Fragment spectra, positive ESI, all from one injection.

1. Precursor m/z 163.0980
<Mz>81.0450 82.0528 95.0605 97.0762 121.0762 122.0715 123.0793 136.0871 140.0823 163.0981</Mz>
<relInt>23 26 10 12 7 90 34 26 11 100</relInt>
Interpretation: The ion is C8H11N4+. (p = 1.00). Elutes at 446 s.
Fragment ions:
  81.0450: C4H5N2+ loss of C4H6N2
  95.0605: C5H7N2+ loss of C3H4N2
  97.0762: C5H9N2+ loss of C3H2N2
  121.0762: C7H9N2+ loss of CH2N2
  122.0715: C6H8N3+ loss of C2H3N
  123.0793: C6H9N3+•
  136.0871: C7H10N3+ loss of HCN
  163.0981: C8H11N4+ precursor

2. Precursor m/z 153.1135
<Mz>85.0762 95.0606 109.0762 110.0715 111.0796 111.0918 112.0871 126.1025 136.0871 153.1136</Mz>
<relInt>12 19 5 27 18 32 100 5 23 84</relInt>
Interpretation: The ion is C7H13N4+. (p = 1.00). Elutes at 446 s.
Fragment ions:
  85.0762: C4H9N2+ loss of C3H4N2
  95.0606: C5H7N2+ loss of C2H6N2
  109.0762: C6H9N2+ loss of CH4N2
  110.0715: C5H8N3+ loss of C2H5N
  111.0918: C6H11N2+ loss of CH2N2
  112.0871: C5H10N3+ loss of C2H3N
  126.1025: C6H12N3+ loss of HCN
  136.0871: C7H10N3+ loss of NH3
  153.1136: C7H13N4+ precursor

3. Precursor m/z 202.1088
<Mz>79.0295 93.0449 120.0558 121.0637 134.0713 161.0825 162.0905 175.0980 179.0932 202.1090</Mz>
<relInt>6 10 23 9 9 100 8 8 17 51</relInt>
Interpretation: The ion is C10H12N5+. (p = 0.99). Elutes at 450 s.
Fragment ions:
  79.0295: C4H3N2+ loss of C6H9N3
  93.0449: C5H5N2+ loss of C5H7N3
  120.0558: C6H6N3+ loss of C4H6N2
  134.0713: C7H8N3+ loss of C3H4N2
  161.0825: C8H9N4+ loss of C2H3N
  175.0980: C9H11N4+ loss of HCN
  202.1090: C10H12N5+ precursor

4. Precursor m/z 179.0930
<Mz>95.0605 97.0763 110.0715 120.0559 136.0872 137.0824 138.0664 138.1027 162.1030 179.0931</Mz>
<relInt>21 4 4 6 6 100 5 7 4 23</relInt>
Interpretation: The ion is C8H11N4O+. (p = 1.00). Elutes at 451 s.
Fragment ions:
  95.0605: C5H7N2+ loss of C3H4N2O
  110.0715: C5H8N3+ loss of C3H3NO
  120.0559: C6H6N3+ loss of C2H5NO
  136.0872: C7H10N3+ loss of HNCO
  137.0824: C6H9N4+ loss of C2H2O
  138.0664: C6H8N3O+ loss of C2H3N
  179.0931: C8H11N4O+ precursor

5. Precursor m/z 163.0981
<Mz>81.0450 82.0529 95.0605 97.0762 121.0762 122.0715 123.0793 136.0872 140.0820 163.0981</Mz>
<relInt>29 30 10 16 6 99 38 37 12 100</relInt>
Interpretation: The ion is C8H11N4+. (p = 1.00). Elutes at 451 s.
Fragment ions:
  81.0450: C4H5N2+ loss of C4H6N2
  95.0605: C5H7N2+ loss of C3H4N2
  97.0762: C5H9N2+ loss of C3H2N2
  121.0762: C7H9N2+ loss of CH2N2
  122.0715: C6H8N3+ loss of C2H3N
  123.0793: C6H9N3+•
  136.0872: C7H10N3+ loss of HCN
  163.0981: C8H11N4+ precursor

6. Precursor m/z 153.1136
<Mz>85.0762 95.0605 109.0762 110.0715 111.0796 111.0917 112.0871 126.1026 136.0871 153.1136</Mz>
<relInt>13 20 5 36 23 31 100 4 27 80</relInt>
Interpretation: The ion is C7H13N4+. (p = 1.00). Elutes at 451 s.
Fragment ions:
  85.0762: C4H9N2+ loss of C3H4N2
  95.0605: C5H7N2+ loss of C2H6N2
  109.0762: C6H9N2+ loss of CH4N2
  110.0715: C5H8N3+ loss of C2H5N
  111.0917: C6H11N2+ loss of CH2N2
  112.0871: C5H10N3+ loss of C2H3N
  126.1026: C6H12N3+ loss of HCN
  136.0871: C7H10N3+ loss of NH3
  153.1136: C7H13N4+ precursor

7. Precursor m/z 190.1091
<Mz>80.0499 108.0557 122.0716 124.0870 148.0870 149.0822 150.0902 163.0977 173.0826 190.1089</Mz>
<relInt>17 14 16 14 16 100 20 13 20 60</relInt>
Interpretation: The ion is C9H12N5+. (p = 0.99). Elutes at 452 s.
Fragment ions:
  80.0499: C5H6N+ loss of C4H6N4
  108.0557: C5H6N3+ loss of C4H6N2
  122.0716: C6H8N3+ loss of C3H4N2
  124.0870: C6H10N3+ loss of C3H2N2
  148.0870: C8H10N3+ loss of CH2N2
  149.0822: C7H9N4+ loss of C2H3N
  150.0902: C7H10N4+•
  163.0977: C8H11N4+ loss of HCN
  173.0826: C9H9N4+ loss of NH3
  190.1089: C9H12N5+ precursor

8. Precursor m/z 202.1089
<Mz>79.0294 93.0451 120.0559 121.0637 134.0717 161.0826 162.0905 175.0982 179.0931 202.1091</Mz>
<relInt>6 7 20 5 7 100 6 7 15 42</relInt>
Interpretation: The ion is C10H12N5+. (p = 0.99). Elutes at 455 s.
Fragment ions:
  79.0294: C4H3N2+ loss of C6H9N3
  93.0451: C5H5N2+ loss of C5H7N3
  120.0559: C6H6N3+ loss of C4H6N2
  134.0717: C7H8N3+ loss of C3H4N2
  161.0826: C8H9N4+ loss of C2H3N
  175.0982: C9H11N4+ loss of HCN
  202.1091: C10H12N5+ precursor

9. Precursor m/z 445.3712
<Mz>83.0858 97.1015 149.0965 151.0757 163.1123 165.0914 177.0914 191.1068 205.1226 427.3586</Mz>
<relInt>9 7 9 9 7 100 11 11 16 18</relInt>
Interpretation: Formula only (level 4): C26H52O3S, [M+H]+. Elutes at 456 s.
Fragment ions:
  83.0858: C6H11+
  97.1015: C7H13+
  149.0965: C10H13O+
  163.1123: C11H15O+

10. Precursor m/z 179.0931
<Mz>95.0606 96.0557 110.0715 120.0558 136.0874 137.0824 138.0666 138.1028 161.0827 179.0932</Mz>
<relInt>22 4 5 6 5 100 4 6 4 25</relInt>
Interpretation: The ion is C8H11N4O+. (p = 1.00). Elutes at 456 s.
Fragment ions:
  95.0606: C5H7N2+ loss of C3H4N2O
  110.0715: C5H8N3+ loss of C3H3NO
  120.0558: C6H6N3+ loss of C2H5NO
  136.0874: C7H10N3+ loss of HNCO
  137.0824: C6H9N4+ loss of C2H2O
  138.0666: C6H8N3O+ loss of C2H3N
  179.0932: C8H11N4O+ precursor

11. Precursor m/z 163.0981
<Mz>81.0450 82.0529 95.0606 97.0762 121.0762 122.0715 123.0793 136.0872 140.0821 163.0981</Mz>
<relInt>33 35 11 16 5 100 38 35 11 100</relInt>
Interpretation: The ion is C8H11N4+. (p = 1.00). Elutes at 456 s.
Fragment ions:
  81.0450: C4H5N2+ loss of C4H6N2
  95.0606: C5H7N2+ loss of C3H4N2
  97.0762: C5H9N2+ loss of C3H2N2
  121.0762: C7H9N2+ loss of CH2N2
  122.0715: C6H8N3+ loss of C2H3N
  123.0793: C6H9N3+•
  136.0872: C7H10N3+ loss of HCN
  163.0981: C8H11N4+ precursor

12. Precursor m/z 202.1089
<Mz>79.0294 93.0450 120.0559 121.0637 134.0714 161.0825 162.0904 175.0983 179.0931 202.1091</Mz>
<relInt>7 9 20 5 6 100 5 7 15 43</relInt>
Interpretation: The ion is C10H12N5+. (p = 0.99). Elutes at 460 s.
Fragment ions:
  79.0294: C4H3N2+ loss of C6H9N3
  93.0450: C5H5N2+ loss of C5H7N3
  120.0559: C6H6N3+ loss of C4H6N2
  134.0714: C7H8N3+ loss of C3H4N2
  161.0825: C8H9N4+ loss of C2H3N
  175.0983: C9H11N4+ loss of HCN
  202.1091: C10H12N5+ precursor

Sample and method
Organism or sample type: Mus musculus
Instrument: Q Exactive
Preparation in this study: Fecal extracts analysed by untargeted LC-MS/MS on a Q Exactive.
Run details: material: feces; treatment: BSH inactive (BSH-); medium: high-fat diet
Project: BSH diet mouse fecal QE
MassIVE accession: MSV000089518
